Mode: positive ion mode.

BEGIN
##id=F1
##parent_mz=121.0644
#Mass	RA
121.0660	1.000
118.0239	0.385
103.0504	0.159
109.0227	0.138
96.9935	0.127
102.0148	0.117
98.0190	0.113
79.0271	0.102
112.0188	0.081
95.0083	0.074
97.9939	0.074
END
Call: Unassigned. Eluted at 132 s.

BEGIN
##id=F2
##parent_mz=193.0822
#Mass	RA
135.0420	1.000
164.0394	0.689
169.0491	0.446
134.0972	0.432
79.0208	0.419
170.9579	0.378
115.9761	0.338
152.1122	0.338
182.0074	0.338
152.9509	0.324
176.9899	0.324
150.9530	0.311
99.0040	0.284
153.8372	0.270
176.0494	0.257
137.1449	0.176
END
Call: Unknown. Eluted at 135 s.

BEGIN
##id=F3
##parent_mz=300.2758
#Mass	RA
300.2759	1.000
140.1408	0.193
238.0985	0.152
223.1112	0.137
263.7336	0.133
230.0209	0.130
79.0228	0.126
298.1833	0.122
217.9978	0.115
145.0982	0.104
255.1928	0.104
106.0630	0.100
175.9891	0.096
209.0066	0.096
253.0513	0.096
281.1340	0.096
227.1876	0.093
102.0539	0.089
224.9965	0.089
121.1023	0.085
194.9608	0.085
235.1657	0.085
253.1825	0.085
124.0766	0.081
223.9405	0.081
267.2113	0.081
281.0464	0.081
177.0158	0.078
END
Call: No confident match or formula. Eluted at 152 s.

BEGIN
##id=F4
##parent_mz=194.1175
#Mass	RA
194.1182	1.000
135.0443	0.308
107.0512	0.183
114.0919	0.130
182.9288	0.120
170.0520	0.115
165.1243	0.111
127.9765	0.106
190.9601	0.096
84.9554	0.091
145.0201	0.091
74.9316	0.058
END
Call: No confident match or formula. Eluted at 160 s.

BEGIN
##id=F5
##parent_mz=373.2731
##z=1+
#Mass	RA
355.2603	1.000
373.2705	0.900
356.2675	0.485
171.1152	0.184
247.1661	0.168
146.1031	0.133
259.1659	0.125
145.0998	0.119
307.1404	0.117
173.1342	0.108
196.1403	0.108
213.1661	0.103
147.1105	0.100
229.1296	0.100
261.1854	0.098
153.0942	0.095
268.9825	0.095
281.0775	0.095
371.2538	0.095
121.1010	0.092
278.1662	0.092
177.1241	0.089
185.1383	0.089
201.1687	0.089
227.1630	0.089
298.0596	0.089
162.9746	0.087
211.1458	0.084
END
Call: The ion is C24H37O3+. Confidence 0.98. Eluted at 168 s.
Peaks:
  121.1010 C9H13+
  145.0998 C11H13+
  171.1152 C13H15+
  211.1458 C16H19+
  227.1630 C13H23O3+
  355.2603 C24H35O2+
  356.2675 C24H36O2+•
  373.2705 C24H37O3+ (precursor)

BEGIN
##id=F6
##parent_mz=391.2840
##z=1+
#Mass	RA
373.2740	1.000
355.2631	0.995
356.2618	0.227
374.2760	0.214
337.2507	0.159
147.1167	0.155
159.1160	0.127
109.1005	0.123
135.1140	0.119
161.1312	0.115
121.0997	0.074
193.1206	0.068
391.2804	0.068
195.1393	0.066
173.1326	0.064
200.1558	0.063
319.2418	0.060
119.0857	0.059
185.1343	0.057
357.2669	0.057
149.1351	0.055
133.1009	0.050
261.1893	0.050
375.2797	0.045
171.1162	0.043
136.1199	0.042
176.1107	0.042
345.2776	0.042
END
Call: The ion is C24H39O4+. Likely class: Steroids and steroid derivatives. Confidence 1.00. Eluted at 172 s.
Peaks:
  109.1005 C8H13+
  119.0857 C9H11+
  121.0997 C9H13+
  133.1009 C10H13+
  147.1167 C11H15+
  159.1160 C12H15+
  161.1312 C12H17+
  171.1162 C13H15+
  173.1326 C13H17+
  193.1206 C12H17O2+
  319.2418 C24H31+
  337.2507 C24H33O+
  345.2776 C23H37O2+
  355.2631 C24H35O2+
  373.2740 C24H37O3+
  391.2804 C24H39O4+ (precursor)

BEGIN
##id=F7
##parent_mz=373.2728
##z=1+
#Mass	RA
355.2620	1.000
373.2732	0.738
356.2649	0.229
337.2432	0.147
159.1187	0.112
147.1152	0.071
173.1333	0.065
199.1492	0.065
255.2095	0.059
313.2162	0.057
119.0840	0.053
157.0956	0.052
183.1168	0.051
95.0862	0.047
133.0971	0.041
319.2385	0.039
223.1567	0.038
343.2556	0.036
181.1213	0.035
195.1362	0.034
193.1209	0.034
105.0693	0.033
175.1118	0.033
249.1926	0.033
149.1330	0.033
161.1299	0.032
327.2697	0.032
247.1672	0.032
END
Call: The ion is C24H37O3+. Likely class: Steroids and steroid derivatives. Confidence 0.99. Eluted at 173 s.
Peaks:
  119.0840 C9H11+
  147.1152 C11H15+
  183.1168 C14H15+
  255.2095 C19H27+
  313.2162 C21H29O2+
  355.2620 C24H35O2+
  373.2732 C24H37O3+ (precursor)

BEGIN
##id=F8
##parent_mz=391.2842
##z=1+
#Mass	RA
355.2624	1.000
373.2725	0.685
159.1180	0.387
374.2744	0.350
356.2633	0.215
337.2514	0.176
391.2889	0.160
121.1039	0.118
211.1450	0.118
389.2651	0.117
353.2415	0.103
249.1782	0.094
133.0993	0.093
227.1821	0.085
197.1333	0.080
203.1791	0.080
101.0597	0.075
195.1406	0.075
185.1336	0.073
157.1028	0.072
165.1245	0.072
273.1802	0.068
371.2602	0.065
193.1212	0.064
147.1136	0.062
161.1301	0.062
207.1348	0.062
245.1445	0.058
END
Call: The ion is C24H39O4+. Likely class: Steroids and steroid derivatives. Confidence 1.00. Eluted at 174 s.
Structure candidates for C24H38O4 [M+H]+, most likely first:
  7alpha-hydroxy-3-oxo-5beta-cholan-24-oate, CC(CCC(=O)O)C1CCC2C3C(O)CC4CC(=O)CCC4(C)C3CCC12C 26%
  3beta-Hydroxy-11-oxo-5beta-cholan-24-oic Acid, CC(CCC(=O)O)C1CCC2C3CCC4CC(O)CCC4(C)C3C(=O)CC12C 6%
  3a,7k-chenodeoxy-cholic-acid, CC(CCC(=O)O)C1CCC2C3C(=O)CC4CC(O)CCC4(C)C3CCC12C 4%
  not listed 64%
Peaks:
  101.0597 C5H9O2+
  193.1212 C12H17O2+
  203.1791 C15H23+
  337.2514 C24H33O+
  355.2624 C24H35O2+
  373.2725 C24H37O3+

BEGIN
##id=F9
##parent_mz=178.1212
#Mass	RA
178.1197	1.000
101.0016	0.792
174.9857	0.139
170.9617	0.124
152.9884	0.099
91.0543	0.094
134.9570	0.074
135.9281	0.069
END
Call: No annotation. Eluted at 201 s.

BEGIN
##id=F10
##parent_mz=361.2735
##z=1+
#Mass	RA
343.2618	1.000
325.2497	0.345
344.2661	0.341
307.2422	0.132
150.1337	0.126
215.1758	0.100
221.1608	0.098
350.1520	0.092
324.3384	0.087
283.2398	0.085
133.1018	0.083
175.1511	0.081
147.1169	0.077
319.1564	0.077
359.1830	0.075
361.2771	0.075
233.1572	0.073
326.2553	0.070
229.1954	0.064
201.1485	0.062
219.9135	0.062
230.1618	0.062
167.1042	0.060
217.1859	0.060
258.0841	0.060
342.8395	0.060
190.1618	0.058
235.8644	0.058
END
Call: The ion is C23H37O3+. Confidence 0.99. Eluted at 208 s.
Structure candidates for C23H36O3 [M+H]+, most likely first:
  CC(CC(=O)O)C1CCC2C3CC=C4CC(O)CCC4(C)C3CCC12C 4%
  CC12CCC3C(C(=O)CC4CCCCC43C)C1CCC2CCCC(=O)O 3%
  CC12CCC(O)CC1CCC1C2CCC2(C)C1CCC(=O)C21CCCO1 3%
  not listed 90%
Peaks:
  147.1169 C11H15+
  201.1485 C11H21O3+
  229.1954 C17H25+
  283.2398 C21H31+
  307.2422 C23H31+
  325.2497 C23H33O+
  343.2618 C23H35O2+

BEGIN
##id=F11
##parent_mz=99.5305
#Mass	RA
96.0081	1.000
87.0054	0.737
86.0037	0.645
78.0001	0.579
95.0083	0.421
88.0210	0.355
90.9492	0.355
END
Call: No confident match or formula. Eluted at 212 s.

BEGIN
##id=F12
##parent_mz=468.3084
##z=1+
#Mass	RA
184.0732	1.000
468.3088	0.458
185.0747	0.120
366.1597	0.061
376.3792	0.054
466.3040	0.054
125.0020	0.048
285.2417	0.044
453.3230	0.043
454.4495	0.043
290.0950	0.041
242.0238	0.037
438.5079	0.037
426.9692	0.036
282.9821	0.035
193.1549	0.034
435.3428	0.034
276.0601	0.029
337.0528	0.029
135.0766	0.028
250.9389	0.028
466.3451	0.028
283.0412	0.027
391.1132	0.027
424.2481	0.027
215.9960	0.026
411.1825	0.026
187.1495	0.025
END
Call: The ion is C22H47NO7P+. Likely class: Glycerophospholipids. Confidence 0.96. Eluted at 215 s.
Peaks:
  184.0732 C5H15NO4P+
  285.2417 C17H33O3+

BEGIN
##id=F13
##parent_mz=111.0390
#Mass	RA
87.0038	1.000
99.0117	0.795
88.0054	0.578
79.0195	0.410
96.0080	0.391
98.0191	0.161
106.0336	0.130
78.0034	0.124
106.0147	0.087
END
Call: No confident match or formula. Eluted at 215 s.

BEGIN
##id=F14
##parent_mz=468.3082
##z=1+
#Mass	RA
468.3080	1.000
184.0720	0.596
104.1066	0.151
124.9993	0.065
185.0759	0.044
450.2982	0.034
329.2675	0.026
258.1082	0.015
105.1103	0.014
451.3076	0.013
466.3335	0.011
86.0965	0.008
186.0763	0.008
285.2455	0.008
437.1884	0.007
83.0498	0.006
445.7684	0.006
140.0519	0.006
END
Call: Fragments are those of a lysophosphatidylcholine. Mass fits LPC 14:0, C22H46NO7P, as [M+H]+. The spectrum gives chain length, not branching or attachment site. Eluted at 220 s.
Peaks:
  104.1066 C5H14NO+
  124.9993 C2H6O4P+
  184.0720 C5H15NO4P+
  329.2675 C19H37O4+
  450.2982 C22H45NO6P+
  468.3080 C22H47NO7P+ (precursor)

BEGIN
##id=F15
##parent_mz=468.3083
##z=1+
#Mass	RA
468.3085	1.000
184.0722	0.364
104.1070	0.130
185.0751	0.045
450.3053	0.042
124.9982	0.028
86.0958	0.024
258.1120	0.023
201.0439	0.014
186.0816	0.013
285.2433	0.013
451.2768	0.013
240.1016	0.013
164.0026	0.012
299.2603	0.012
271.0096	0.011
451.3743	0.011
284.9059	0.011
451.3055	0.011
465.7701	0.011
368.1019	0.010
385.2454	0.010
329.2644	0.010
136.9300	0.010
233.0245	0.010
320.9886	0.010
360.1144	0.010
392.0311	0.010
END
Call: [M+H]+ of LPC 14:0, C22H46NO7P (rule-based lipid annotation). The spectrum gives chain length, not branching or attachment site. Eluted at 223 s.
Peaks:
  86.0958 C5H12N+
  104.1070 C5H14NO+
  124.9982 C2H6O4P+
  184.0722 C5H15NO4P+
  468.3085 C22H47NO7P+ (precursor)

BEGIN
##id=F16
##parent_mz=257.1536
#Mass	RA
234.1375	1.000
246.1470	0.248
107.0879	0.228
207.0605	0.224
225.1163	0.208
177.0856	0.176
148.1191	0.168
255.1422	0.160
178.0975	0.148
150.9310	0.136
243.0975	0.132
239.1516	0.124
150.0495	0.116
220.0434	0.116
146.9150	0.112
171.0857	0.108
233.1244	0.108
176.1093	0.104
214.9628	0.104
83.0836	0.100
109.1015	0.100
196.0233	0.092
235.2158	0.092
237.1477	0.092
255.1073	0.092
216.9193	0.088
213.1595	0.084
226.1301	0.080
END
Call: Unassigned. Eluted at 228 s.

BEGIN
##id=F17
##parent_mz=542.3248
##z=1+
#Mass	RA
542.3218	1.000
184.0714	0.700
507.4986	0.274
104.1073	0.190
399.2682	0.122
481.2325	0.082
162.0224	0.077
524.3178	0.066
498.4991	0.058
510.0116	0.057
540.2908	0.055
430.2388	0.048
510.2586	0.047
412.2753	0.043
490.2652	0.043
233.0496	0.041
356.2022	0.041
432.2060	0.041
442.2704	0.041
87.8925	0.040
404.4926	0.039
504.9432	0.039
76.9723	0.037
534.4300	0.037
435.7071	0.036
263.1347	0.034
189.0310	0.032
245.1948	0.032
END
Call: LPC 20:5, C28H48NO7P, [M+H]+; lysophosphatidylcholine by its class-specific fragments. Eluted at 230 s.
Peaks:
  104.1073 C5H14NO+
  184.0714 C5H15NO4P+
  189.0310 C7H10O4P+
  442.2704 C23H41NO5P+
  542.3218 C28H49NO7P+ (precursor)

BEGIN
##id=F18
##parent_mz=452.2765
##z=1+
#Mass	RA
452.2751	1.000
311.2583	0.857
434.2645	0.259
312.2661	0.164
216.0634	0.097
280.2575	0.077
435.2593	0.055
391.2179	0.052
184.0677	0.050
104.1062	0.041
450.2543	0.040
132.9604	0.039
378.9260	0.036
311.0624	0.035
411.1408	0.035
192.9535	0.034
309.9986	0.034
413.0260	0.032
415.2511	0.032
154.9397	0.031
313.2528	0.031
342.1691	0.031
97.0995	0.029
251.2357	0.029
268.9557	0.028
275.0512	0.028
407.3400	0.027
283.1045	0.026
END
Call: The ion is C21H43NO7P+. Likely class: Glycerophospholipids. Confidence 0.99. Eluted at 231 s.
Peaks:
  104.1062 C5H14NO+
  311.2583 C19H35O3+
  434.2645 C21H41NO6P+
  452.2751 C21H43NO7P+ (precursor)

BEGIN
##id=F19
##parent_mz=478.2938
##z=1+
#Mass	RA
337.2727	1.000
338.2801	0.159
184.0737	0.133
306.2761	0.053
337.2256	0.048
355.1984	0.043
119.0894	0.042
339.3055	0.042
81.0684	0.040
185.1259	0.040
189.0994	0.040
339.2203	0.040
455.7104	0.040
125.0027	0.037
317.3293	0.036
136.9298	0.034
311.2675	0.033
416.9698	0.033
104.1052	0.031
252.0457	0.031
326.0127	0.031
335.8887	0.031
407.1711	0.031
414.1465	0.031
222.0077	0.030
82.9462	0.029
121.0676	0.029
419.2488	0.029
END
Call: The ion is C23H45NO7P+. Likely class: Glycerophospholipids. Confidence 0.94. Eluted at 239 s.
Peaks:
  184.0737 C12H10NO+
  306.2761 C20H36NO+
  337.2727 C21H37O3+
  338.2801 C17H41NO3P+

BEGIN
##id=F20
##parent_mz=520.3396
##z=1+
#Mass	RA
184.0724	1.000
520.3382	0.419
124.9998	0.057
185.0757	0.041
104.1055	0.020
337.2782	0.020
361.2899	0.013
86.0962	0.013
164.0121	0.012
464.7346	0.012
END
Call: lysophosphatidylcholine; LPC 18:2; C26H50NO7P; [M+H]+. Eluted at 241 s.
Peaks:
  124.9998 C2H6O4P+
  184.0724 C5H15NO4P+

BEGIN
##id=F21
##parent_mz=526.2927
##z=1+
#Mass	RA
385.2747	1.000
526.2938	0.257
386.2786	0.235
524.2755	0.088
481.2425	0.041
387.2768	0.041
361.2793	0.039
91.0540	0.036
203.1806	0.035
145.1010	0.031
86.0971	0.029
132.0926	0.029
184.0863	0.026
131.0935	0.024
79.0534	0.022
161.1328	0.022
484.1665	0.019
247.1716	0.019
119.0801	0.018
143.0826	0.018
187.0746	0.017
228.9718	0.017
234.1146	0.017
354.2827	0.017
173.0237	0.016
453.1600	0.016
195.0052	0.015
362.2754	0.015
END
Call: LPE 22:6, C27H44NO7P, [M+H]+; lysophosphatidylethanolamine by its class-specific fragments. Double-bond position and branching are not determined. Eluted at 243 s.

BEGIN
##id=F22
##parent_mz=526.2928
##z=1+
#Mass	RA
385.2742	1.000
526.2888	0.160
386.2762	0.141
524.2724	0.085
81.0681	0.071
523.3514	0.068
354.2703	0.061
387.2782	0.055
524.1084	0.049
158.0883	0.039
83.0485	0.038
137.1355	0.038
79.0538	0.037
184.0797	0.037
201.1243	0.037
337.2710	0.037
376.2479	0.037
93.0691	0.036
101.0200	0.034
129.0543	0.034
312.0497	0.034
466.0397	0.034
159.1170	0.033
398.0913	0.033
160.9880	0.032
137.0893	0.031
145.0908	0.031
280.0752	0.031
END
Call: Level 3: LPE 22:6 | C27H44NO7P | [M+H]+. Eluted at 244 s.
Peaks:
  385.2742 C25H37O3+
  526.2888 C27H45NO7P+ (precursor)

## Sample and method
Sample origin: Mus musculus
MS platform: maXis
Preparation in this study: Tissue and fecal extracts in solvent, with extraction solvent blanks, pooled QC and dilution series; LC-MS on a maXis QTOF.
Project: CalTech murine model autism study
